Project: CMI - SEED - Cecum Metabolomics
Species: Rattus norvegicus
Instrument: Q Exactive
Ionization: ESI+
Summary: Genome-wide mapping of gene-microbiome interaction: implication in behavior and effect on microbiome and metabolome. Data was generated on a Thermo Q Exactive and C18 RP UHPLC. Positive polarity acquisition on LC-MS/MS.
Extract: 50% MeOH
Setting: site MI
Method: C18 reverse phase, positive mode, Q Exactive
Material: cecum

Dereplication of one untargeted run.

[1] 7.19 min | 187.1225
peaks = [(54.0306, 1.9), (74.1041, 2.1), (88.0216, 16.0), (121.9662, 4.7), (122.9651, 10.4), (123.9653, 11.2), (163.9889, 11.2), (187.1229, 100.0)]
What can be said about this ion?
No confident match or formula.

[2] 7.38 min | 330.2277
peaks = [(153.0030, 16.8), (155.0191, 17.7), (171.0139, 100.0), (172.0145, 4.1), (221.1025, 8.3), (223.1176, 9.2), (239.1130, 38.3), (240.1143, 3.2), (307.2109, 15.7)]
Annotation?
Unknown.

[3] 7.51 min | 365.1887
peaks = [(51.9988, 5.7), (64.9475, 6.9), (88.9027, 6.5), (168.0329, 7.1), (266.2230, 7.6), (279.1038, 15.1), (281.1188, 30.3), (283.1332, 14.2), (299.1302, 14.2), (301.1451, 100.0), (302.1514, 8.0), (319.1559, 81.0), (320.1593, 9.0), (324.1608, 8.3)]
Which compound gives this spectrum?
Unassigned.

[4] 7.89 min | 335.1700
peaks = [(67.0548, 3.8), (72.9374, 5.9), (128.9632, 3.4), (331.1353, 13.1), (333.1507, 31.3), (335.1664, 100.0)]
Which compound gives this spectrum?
Unassigned.

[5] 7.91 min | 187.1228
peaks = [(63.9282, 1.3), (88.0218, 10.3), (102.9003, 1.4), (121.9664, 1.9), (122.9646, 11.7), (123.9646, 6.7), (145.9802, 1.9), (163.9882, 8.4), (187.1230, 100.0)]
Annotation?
Unknown.

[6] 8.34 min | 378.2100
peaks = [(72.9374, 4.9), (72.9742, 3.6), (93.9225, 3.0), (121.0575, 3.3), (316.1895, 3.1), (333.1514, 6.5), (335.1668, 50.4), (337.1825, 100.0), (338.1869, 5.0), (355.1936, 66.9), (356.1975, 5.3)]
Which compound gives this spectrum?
No confident match or formula.

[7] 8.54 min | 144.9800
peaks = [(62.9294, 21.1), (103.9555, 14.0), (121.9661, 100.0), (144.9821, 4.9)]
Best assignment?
No confident match or formula.

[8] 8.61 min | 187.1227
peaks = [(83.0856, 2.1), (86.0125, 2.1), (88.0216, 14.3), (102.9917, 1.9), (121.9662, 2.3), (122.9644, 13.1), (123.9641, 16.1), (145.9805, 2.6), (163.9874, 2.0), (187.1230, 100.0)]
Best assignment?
Not annotated.

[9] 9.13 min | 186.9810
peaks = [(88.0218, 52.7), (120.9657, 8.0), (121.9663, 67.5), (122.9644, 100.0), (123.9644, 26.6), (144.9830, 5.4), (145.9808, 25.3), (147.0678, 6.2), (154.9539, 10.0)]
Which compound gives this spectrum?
No annotation.

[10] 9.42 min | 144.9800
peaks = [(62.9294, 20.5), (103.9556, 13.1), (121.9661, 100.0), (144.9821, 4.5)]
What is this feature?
No confident match or formula.

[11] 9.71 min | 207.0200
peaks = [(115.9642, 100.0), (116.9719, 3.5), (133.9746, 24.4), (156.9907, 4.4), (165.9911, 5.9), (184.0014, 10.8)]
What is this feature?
Unknown.

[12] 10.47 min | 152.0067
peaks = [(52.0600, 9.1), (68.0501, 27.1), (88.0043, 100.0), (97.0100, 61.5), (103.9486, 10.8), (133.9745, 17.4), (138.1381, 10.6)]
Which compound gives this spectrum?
Unassigned.
